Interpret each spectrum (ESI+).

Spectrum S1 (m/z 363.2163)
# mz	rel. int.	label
67.0545	50.98	C5H7+
79.0544	64.99	C6H7+
81.0700	82.42	C6H9+
91.0541	53.86	C7H7+
93.0698	65.48	C7H9+
95.0854	55.86	C7H11+
105.0698	65.72	C8H9+
107.0490	56.10	C7H7O+
107.0855	48.66	C8H11+
109.0647	90.58	C7H9O+
119.0854	57.76	C9H11+
121.0647	68.85	C8H9O+
131.0854	64.11	C10H11+
363.2152	100.00	precursor
What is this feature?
Ion C21H31O5+, likely [M+H]+ of C21H30O5; structure open. Estimated probability 0.74. RT 3.1 min.

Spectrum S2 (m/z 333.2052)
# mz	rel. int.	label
81.0700	100.00	C6H9+
91.0541	77.05	C7H7+
93.0698	94.58	C7H9+
95.0855	72.80	C7H11+
105.0698	77.88	C8H9+
117.0698	74.61	C9H9+
119.0855	85.40	C9H11+
121.0647	71.29	C8H9O+
131.0855	86.38	C10H11+
133.1011	87.26	C10H13+
145.1011	70.65	C11H13+ (loss of C9H16O4)
297.1840	95.70	C20H25O2+ (loss of 2 H2O)
315.1949	83.64	C20H27O3+ (loss of H2O)
333.2047	73.88	precursor
What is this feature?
The ion is C20H29O4+. Estimated probability 1.00. RT 3.0 min.

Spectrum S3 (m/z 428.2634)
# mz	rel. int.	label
67.0545	44.14	C5H7+
69.0701	40.33	C5H9+
79.0543	53.32	C6H7+
81.0336	44.60	C5H5O+
81.0700	53.37	C6H9+
91.0542	56.35	C7H7+
93.0698	64.26	C7H9+
95.0491	40.60	C6H7O+
97.0648	47.12	C6H9O+
105.0698	49.76	C8H9+
109.0647	59.38	C7H9O+
118.0862	100.00
131.0854	52.54	C10H11+
135.0804	44.02	C9H11O+
Identity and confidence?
The ion is C22H38NO7+. Estimated probability 0.99. RT 2.7 min.

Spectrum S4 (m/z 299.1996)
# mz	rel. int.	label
93.0699	17.24	C7H9+
95.0855	16.05	C7H11+
121.1011	18.69	C9H13+ (loss of C11H14O2)
129.0697	19.98	C10H9+ (loss of C10H18O2)
131.0854	20.45	C10H11+ (loss of C10H16O2)
143.0855	21.35	C11H11+ (loss of C9H16O2)
145.1012	14.34	C11H13+ (loss of C9H14O2)
157.1012	25.17	C12H13+ (loss of C8H14O2)
169.1012	15.27	C13H13+ (loss of C7H14O2)
171.1167	22.81	C13H15+ (loss of C7H12O2)
185.1324	19.48	C14H17+ (loss of C6H10O2)
197.1324	15.38	C15H17+ (loss of C5H10O2)
281.1899	25.59	C20H25O+ (loss of H2O)
299.1996	100.00	precursor
Best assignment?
The ion is C20H27O2+. Estimated probability 1.00. RT 2.9 min.

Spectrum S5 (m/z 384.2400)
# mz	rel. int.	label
67.0545	70.07	C5H7+
79.0544	86.08	C6H7+
81.0336	69.09	C5H5O+
81.0700	97.51	C6H9+
91.0542	75.63	C7H7+
93.0698	100.00	C7H9+
95.0491	85.11	C6H7O+
95.0854	76.32	C7H11+
105.0698	81.35	C8H9+
107.0491	66.80	C7H7O+
109.0648	91.85	C7H9O+
117.0698	62.74	C9H9+
119.0855	68.02	C9H11+
131.0855	69.97	C10H11+
Annotation?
The ion is C20H34NO6+. Estimated probability 1.00. RT 2.8 min.

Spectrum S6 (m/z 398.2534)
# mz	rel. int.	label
67.0545	70.85	C5H7+
79.0544	78.71	C6H7+
81.0700	95.36	C6H9+
91.0542	71.68	C7H7+
93.0699	99.22	C7H9+
95.0855	68.55	C7H11+
105.0698	95.56	C8H9+
109.0647	67.38	C7H9O+
117.0698	65.92	C9H9+
119.0855	73.14	C9H11+
129.0546	100.00
131.0855	82.62	C10H11+
145.1012	66.11	C11H13+
157.1012	62.94	C12H13+
Which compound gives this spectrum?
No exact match. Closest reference: 7-hydroxy-1,4a-dimethyl-9-oxo-7-propan-2-yl-2,3,4,4b,5,6,10,10a-octahydrophenanthrene-1-carboxylic acid, CC(C)C1(O)C=C2C(=O)CC3C(C)(C(=O)O)CCCC3(C)C2CC1 ([M+NH4]+ 352.2482), shifted by +46.0055 (+CH2O2). So [M+NH4]+ of C21H32O6. Treat the relationship as a lead only. RT 3.1 min.

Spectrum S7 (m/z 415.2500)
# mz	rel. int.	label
67.0545	67.09	C5H7+
79.0543	84.03	C6H7+
81.0699	89.00	C6H9+
91.0541	83.01	C7H7+
93.0698	100.00	C7H9+
95.0855	61.87	C7H11+
105.0698	90.87	C8H9+
107.0490	59.69	C7H7O+
107.0854	64.05	C8H11+
109.0647	60.40	C7H9O+
117.0698	68.51	C9H9+
119.0855	75.10	C9H11+
131.0854	83.52	C10H11+
145.1011	56.64	C11H13+
Best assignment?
The ion is C25H35O5+. Estimated probability 0.98. RT 3.0 min.

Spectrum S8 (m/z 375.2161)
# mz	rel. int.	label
67.0545	52.25	C5H7+
71.0494	43.90	C4H7O+
79.0543	79.39	C6H7+
81.0700	89.36	C6H9+
91.0541	58.74	C7H7+
93.0698	74.80	C7H9+
105.0698	61.28	C8H9+
107.0490	58.94	C7H7O+
109.0647	100.00	C7H9O+
117.0697	43.26	C9H9+
119.0854	55.27	C9H11+
131.0854	53.22	C10H11+
149.0961	48.95	C10H13O+
375.2150	83.30	precursor
Identity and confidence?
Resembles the [M+H]+ spectrum of 2(3H)-Furanone, 5-[4-[1-(acetyloxy)-4-oxo-5-[(2Z)-2-penten-1-yl]-2-cyclopenten-1-yl]butyl]dihydro- (CCC=CCC1C(=O)C=CC1(CCCCC1CCC(=O)O1)OC(C)=O, m/z 349.2010); the precursor differs by +C2H2. That gives C22H30O5 ([M+H]+). The formula is firmer than the structure. RT 3.1 min.

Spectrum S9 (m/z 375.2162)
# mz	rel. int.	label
67.0545	54.79	C5H7+
79.0544	75.05	C6H7+
81.0700	86.23	C6H9+
91.0541	77.39	C7H7+
93.0699	76.71	C7H9+
105.0698	79.88	C8H9+
107.0491	72.61	C7H7O+
109.0647	100.00	C7H9O+
117.0698	54.54	C9H9+
119.0855	63.57	C9H11+
129.0698	53.81	C10H9+
131.0855	67.29	C10H11+
147.0804	66.70	C10H11O+
206.1177	66.02
Identity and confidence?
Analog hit: Bufarenogin | CC12CCC(O)CC1CCC1C2C(=O)C(O)C2(C)C(c3ccc(=O)oc3)CCC12O | [M+H]+ | delta -42.0106 | -C2H2O. That gives C22H30O5 ([M+H]+). The formula is firmer than the structure. RT 2.7 min.

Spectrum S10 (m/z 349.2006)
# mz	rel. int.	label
79.0543	35.28	C6H7+
81.0700	77.05	C6H9+
91.0542	27.47	C7H7+
93.0699	35.96	C7H9+
105.0698	30.20	C8H9+
107.0491	42.82	C7H7O+
109.0648	100.00	C7H9O+
117.0698	24.85	C9H9+
119.0854	24.16	C9H11+
121.0647	57.76	C8H9O+
149.0597	24.55	C9H9O2+
149.0961	25.90	C10H13O+
161.0961	34.99	C11H13O+ (loss of C9H16O4)
349.1992	96.88	precursor
What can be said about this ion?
The ion is C20H29O5+. Estimated probability 1.00. RT 2.8 min.

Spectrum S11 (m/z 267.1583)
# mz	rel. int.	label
67.0545	9.24	C5H7+
79.0544	11.49	C6H7+ (loss of C9H16O4)
81.0700	16.64	C6H9+ (loss of C9H14O4)
91.0542	11.26	C7H7+ (loss of C8H16O4)
93.0699	11.10	C7H9+ (loss of C8H14O4)
95.0855	9.12	C7H11+ (loss of C8H12O4)
107.0855	17.02	C8H11+ (loss of C7H12O4)
111.0440	11.82	C6H7O2+ (loss of C9H16O2)
119.0855	10.20	C9H11+ (loss of C6H12O4)
133.1011	9.09	C10H13+ (loss of C5H10O4)
137.0597	100.00	C8H9O2+ (loss of C7H14O2)
203.1432	10.60	C14H19O+ (loss of CH2O2 + H2O)
249.1479	28.49	C15H21O3+ (loss of H2O)
267.1579	29.83	precursor
Annotation?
The ion is C15H23O4+. Estimated probability 1.00. RT 3.0 min.

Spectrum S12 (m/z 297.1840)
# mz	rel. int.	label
79.0544	18.95	C6H7+
81.0700	21.64	C6H9+
93.0699	17.87	C7H9+
105.0699	18.32	C8H9+ (loss of C12H16O2)
107.0491	20.13	C7H7O+ (loss of C13H18O)
119.0856	20.26	C9H11+ (loss of C11H14O2)
131.0855	18.70	C10H11+ (loss of C10H14O2)
145.1012	17.00	C11H13+ (loss of C9H12O2)
147.0803	16.39	C10H11O+ (loss of C10H14O)
169.1012	20.83	C13H13+ (loss of C7H12O2)
213.1273	21.36	C15H17O+ (loss of C5H8O)
237.1638	19.47	C18H21+ (loss of C2H4O2)
279.1743	30.62	C20H23O+ (loss of H2O)
297.1842	100.00	precursor
Best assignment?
The ion is C20H25O2+. Estimated probability 1.00. RT 3.0 min.

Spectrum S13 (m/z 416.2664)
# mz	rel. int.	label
67.0545	76.17	C5H7+
79.0544	78.42	C6H7+
81.0700	90.62	C6H9+
91.0542	75.93	C7H7+
93.0698	100.00	C7H9+
95.0854	62.94	C7H11+
97.0647	79.20	C6H9O+
105.0698	84.08	C8H9+
107.0854	65.58	C8H11+
109.0647	92.82	C7H9O+
117.0697	70.61	C9H9+
118.0861	85.21
119.0853	74.37	C9H11+
131.0854	83.35	C10H11+
What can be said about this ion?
The ion is C21H38NO7+. Estimated probability 0.99. RT 2.7 min.

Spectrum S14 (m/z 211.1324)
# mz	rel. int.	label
69.0701	8.03	C5H9+ (loss of C7H10O3)
75.0442	11.63	C3H7O2+ (loss of C9H12O)
81.0699	8.83	C6H9+ (loss of C6H10O3)
85.0648	6.00	C5H9O+ (loss of C7H10O2)
95.0491	35.18	C6H7O+ (loss of C6H12O2)
95.0854	12.98	C7H11+ (loss of C5H8O3)
109.1011	16.04	C8H13+ (loss of C4H6O3)
123.1167	100.00	C9H15+ (loss of C3H4O3)
133.1010	5.69	C10H13+ (loss of C2H6O3)
137.0960	28.76	C9H13O+ (loss of C3H6O2)
139.0752	11.49	C8H11O2+ (loss of C4H8O)
151.1116	15.11	C10H15O+ (loss of C2H4O2)
161.0960	5.11	C11H13O+ (loss of CH6O2)
179.1065	51.17	C11H15O2+ (loss of CH4O)
Which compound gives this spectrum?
The ion is C12H19O3+. Estimated probability 1.00. RT 2.8 min.

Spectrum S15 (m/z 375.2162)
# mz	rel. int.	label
67.0546	42.33	C5H7+
79.0544	59.23	C6H7+
81.0700	81.84	C6H9+
91.0542	53.56	C7H7+
93.0699	71.78	C7H9+
95.0855	59.72	C7H11+
105.0698	60.64	C8H9+
107.0491	45.31	C7H7O+
107.0855	43.24	C8H11+
109.0648	100.00	C7H9O+
117.0698	51.81	C9H9+
119.0854	54.10	C9H11+
131.0854	65.48	C10H11+
375.2172	42.60	precursor
Which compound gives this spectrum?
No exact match. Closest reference: Bufarenogin, CC12CCC(O)CC1CCC1C2C(=O)C(O)C2(C)C(c3ccc(=O)oc3)CCC12O ([M+H]+ 417.2272), shifted by -42.0106 (-C2H2O). Formula C22H30O5, [M+H]+. Treat the relationship as a lead only. RT 2.9 min.

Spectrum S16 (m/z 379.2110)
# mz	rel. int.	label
57.0339	28.74	C3H5O+
67.0545	24.05	C5H7+
79.0543	21.67	C6H7+
81.0700	45.75	C6H9+
91.0542	22.52	C7H7+
93.0698	100.00	C7H9+
95.0854	29.88	C7H11+
105.0698	19.69	C8H9+
109.0648	32.47	C7H9O+
111.0804	33.54	C7H11O+
119.0855	19.37	C9H11+
121.0647	23.06	C8H9O+
131.0854	21.64	C10H11+
147.0803	19.06	C10H11O+
Identity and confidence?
Ion C21H31O6+, likely [M+H]+ of C21H30O6; structure open. Estimated probability 0.73. RT 3.0 min.

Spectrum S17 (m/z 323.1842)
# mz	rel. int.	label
67.0545	19.84	C5H7+
79.0544	20.07	C6H7+
81.0700	50.78	C6H9+
83.0492	100.00	C5H7O+
91.0542	18.12	C7H7+
93.0699	28.22	C7H9+
95.0491	20.17	C6H7O+
95.0855	21.00	C7H11+
107.0855	19.19	C8H11+
109.0648	39.89	C7H9O+
119.0855	20.26	C9H11+
131.0854	21.13	C10H11+ (loss of C8H16O5)
133.1011	19.08	C10H13+ (loss of C8H14O5)
323.1823	31.18	precursor
What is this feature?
Ion C18H27O5+, likely [M+H]+ of C18H26O5; structure open. Estimated probability 0.82. RT 2.9 min.

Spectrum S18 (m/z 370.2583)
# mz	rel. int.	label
67.0545	84.52	C5H7+
79.0544	77.10	C6H7+
81.0700	95.02	C6H9+
91.0542	81.25	C7H7+
93.0699	95.26	C7H9+
95.0855	58.40	C7H11+
105.0699	74.61	C8H9+
109.0648	58.64	C7H9O+
117.0698	67.04	C9H9+
119.0855	72.80	C9H11+
131.0855	61.33	C10H11+
133.1011	81.54	C10H13+
139.0753	100.00	C8H11O2+
161.0961	75.34	C11H13O+
What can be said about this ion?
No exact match. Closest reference: 7-hydroxy-1,4a-dimethyl-9-oxo-7-propan-2-yl-2,3,4,4b,5,6,10,10a-octahydrophenanthrene-1-carboxylic acid, CC(C)C1(O)C=C2C(=O)CC3C(C)(C(=O)O)CCCC3(C)C2CC1 ([M+NH4]+ 352.2482), shifted by +18.0106 (+H2O). That gives C20H36NO5+. The formula is firmer than the structure. RT 3.2 min.

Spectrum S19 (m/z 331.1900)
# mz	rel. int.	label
79.0544	36.33	C6H7+
81.0700	81.49	C6H9+
91.0542	33.42	C7H7+
93.0698	40.70	C7H9+
105.0698	36.72	C8H9+
107.0491	36.28	C7H7O+
109.0648	100.00	C7H9O+
117.0698	32.08	C9H9+
121.0647	47.75	C8H9O+
131.0855	31.67	C10H11+
137.0458	59.42
161.0961	31.47	C11H13O+ (loss of C9H14O3)
313.1790	35.13	C20H25O3+ (loss of H2O)
331.1897	51.51	precursor
What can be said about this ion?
The ion is C20H27O4+. Estimated probability 1.00. RT 2.8 min.

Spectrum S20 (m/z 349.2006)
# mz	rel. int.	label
79.0543	30.18	C6H7+
81.0700	44.73	C6H9+
83.0492	100.00	C5H7O+
91.0541	27.88	C7H7+
93.0699	44.38	C7H9+
95.0854	26.54	C7H11+
105.0698	32.84	C8H9+
109.0647	33.94	C7H9O+
117.0697	26.17	C9H9+
119.0855	29.35	C9H11+
121.0648	30.22	C8H9O+
131.0855	32.91	C10H11+
147.0804	27.42	C10H11O+
349.2003	56.01	precursor
Identity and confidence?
The ion is C20H29O5+. Estimated probability 0.99. RT 3.2 min.

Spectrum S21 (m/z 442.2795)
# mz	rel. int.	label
67.0546	75.00	C5H7+
69.0702	71.34	C5H9+
79.0544	85.01	C6H7+
81.0336	70.51	C5H5O+
81.0700	93.90	C6H9+
91.0542	79.49	C7H7+
93.0698	100.00	C7H9+
95.0855	69.82	C7H11+
97.0648	70.17	C6H9O+
105.0698	77.83	C8H9+
109.0648	96.97	C7H9O+
117.0698	78.76	C9H9+
129.0547	72.75	C6H9O3+
131.0855	98.49	C10H11+
What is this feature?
The ion is C23H40NO7+. Estimated probability 0.94. RT 3.0 min.

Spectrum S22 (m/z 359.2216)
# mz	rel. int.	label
79.0544	96.34	C6H7+
81.0700	100.00	C6H9+
91.0542	85.40	C7H7+
93.0698	98.63	C7H9+
95.0855	75.59	C7H11+
105.0699	84.96	C8H9+
107.0854	67.77	C8H11+
109.0647	80.27	C7H9O+
117.0697	75.63	C9H9+
119.0855	84.81	C9H11+
121.0648	68.55	C8H9O+
131.0855	81.98	C10H11+
145.1012	67.87	C11H13+
359.2216	73.93	precursor
Best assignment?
The ion is C22H31O4+. Estimated probability 1.00. RT 2.9 min.

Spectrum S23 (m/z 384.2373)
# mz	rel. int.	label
79.0543	91.36	C6H7+
81.0700	100.00	C6H9+
91.0541	76.90	C7H7+
93.0698	88.77	C7H9+
95.0854	77.15	C7H11+
105.0698	84.62	C8H9+
107.0490	80.32	C7H7O+
107.0854	67.19	C8H11+
109.0647	84.57	C7H9O+
117.0697	67.19	C9H9+
119.0854	77.54	C9H11+
131.0855	70.65	C10H11+
145.1010	65.58	C11H13+
151.0752	61.62	C9H11O2+
Best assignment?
The ion is C20H34NO6+. Estimated probability 1.00. RT 2.6 min.

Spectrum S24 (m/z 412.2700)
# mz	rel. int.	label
67.0545	63.92	C5H7+
79.0543	78.37	C6H7+
81.0700	100.00	C6H9+
91.0541	83.20	C7H7+
93.0699	88.53	C7H9+
95.0854	61.43	C7H11+
105.0698	81.01	C8H9+
107.0855	63.09	C8H11+
109.0647	85.06	C7H9O+
117.0698	81.64	C9H9+
119.0855	77.88	C9H11+
129.0698	59.38	C10H9+
131.0854	84.57	C10H11+
135.0803	60.60	C9H11O+
Which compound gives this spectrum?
Ion C22H38NO6+, likely [M+NH4]+ of C22H34O6; structure open. Estimated probability 0.98. RT 2.9 min.

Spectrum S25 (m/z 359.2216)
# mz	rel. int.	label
67.0546	61.43	C5H7+
79.0544	96.04	C6H7+
81.0700	91.85	C6H9+
91.0542	75.88	C7H7+
93.0699	100.00	C7H9+
95.0855	67.19	C7H11+
105.0699	84.28	C8H9+
107.0855	72.36	C8H11+
109.0648	64.31	C7H9O+
117.0698	81.05	C9H9+
119.0854	64.36	C9H11+
131.0855	91.60	C10H11+
145.1011	64.16	C11H13+
359.2233	65.58	precursor
Best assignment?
Ion C22H31O4+, likely [M+H]+ of C22H30O4; structure open. Estimated probability 0.95. RT 2.7 min.
Possible structures for C22H30O4 [M+H]+ (probability): Canrenoic acid, CC12CCC(=O)C=C1C=CC1C2CCC2(C)C1CCC2(O)CCC(=O)O (24%); 13-epi-13-J4-NeuroP, CCC1C(=O)C=CC1C=CC(O)CC=CCC=CCC=CCCC(=O)O (4%); not listed (72%)

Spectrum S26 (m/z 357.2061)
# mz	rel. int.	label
79.0544	73.68	C6H7+
81.0700	50.34	C6H9+
91.0542	55.71	C7H7+
93.0699	56.54	C7H9+
95.0491	44.75	C6H7O+
105.0699	63.96	C8H9+
107.0491	100.00	C7H7O+
109.0648	51.66	C7H9O+
117.0698	40.72	C9H9+
119.0855	41.63	C9H11+
131.0854	45.21	C10H11+
135.0440	81.01	C8H7O2+
153.0546	43.77	C8H9O3+
357.2069	52.73	precursor
Annotation?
The ion is C22H29O4+. Estimated probability 0.94. RT 2.7 min.

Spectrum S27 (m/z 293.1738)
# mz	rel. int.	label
79.0543	46.92	C6H7+
81.0699	31.93	C6H9+
91.0542	49.46	C7H7+
93.0698	100.00	C7H9+
105.0698	29.44	C8H9+ (loss of C9H16O4)
107.0490	32.62	C7H7O+ (loss of C10H18O3)
107.0854	25.22	C8H11+ (loss of C9H14O4)
117.0697	36.60	C9H9+ (loss of C8H16O4)
119.0855	29.49	C9H11+ (loss of C8H14O4)
121.0647	43.68	C8H9O+ (loss of C9H16O3)
131.0854	32.20	C10H11+ (loss of C7H14O4)
135.0803	41.06	C9H11O+ (loss of C8H14O3)
163.0753	34.06	C10H11O2+ (loss of C7H14O2)
293.1744	26.95	precursor
Identity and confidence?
The ion is C17H25O4+. Estimated probability 0.99. RT 3.1 min.

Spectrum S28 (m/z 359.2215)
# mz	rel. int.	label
79.0544	76.27	C6H7+
81.0700	85.35	C6H9+
91.0542	100.00	C7H7+
93.0698	83.20	C7H9+
95.0854	53.76	C7H11+
105.0698	72.07	C8H9+
109.0647	54.88	C7H9O+
117.0698	68.26	C9H9+
119.0855	70.36	C9H11+
129.0698	54.39	C10H9+
131.0855	91.46	C10H11+
133.1011	60.89	C10H13+
145.1012	59.96	C11H13+
359.2204	55.03	precursor
Which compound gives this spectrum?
Ion C22H31O4+, likely [M+H]+ of C22H30O4; structure open. Estimated probability 0.90. RT 3.2 min.
Possible structures for C22H30O4 [M+H]+ (probability): Canrenoic acid, CC12CCC(=O)C=C1C=CC1C2CCC2(C)C1CCC2(O)CCC(=O)O (19%); not listed (81%)

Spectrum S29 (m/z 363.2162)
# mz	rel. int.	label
79.0544	49.02	C6H7+
81.0700	94.63	C6H9+
91.0541	50.59	C7H7+
93.0698	52.69	C7H9+
95.0855	44.48	C7H11+
105.0698	45.92	C8H9+
109.0647	100.00	C7H9O+
117.0698	44.53	C9H9+
119.0855	51.07	C9H11+
121.0647	48.19	C8H9O+
131.0854	44.17	C10H11+
137.0596	61.96	C8H9O2+
147.0803	54.35	C10H11O+
161.0960	51.71	C11H13O+
What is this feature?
Ion C21H31O5+, likely [M+H]+ of C21H30O5; structure open. Estimated probability 0.74. RT 2.9 min.

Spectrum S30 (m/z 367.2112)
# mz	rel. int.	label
67.0545	35.25	C5H7+
79.0544	45.21	C6H7+
81.0700	86.13	C6H9+
91.0542	35.89	C7H7+
93.0699	46.58	C7H9+
95.0491	42.43	C6H7O+
95.0855	36.87	C7H11+
105.0698	34.81	C8H9+
107.0491	60.16	C7H7O+
109.0648	100.00	C7H9O+
121.0647	90.77	C8H9O+
149.0597	38.87	C9H9O2+
173.0960	37.82	C12H13O+ (loss of C8H18O5)
313.1787	42.97
What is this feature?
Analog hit: 4-acetyloxy-8-(3-oxo-2-pent-2-enylcyclopenten-1-yl)octanoic acid | CCC=CCC1=C(CCCCC(CCC(=O)O)OC(C)=O)CCC1=O | [M+H]+ | delta +15.9949 | +O. Likely C20H30O6, observed as [M+H]+. The link is tentative. RT 2.8 min.

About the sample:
Source given for the study: environmental samples
Instrument: Q Exactive
Preparation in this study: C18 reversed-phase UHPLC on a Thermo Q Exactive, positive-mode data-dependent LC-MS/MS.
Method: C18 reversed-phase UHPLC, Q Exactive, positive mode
Dataset: EMP 500 Metabolomics
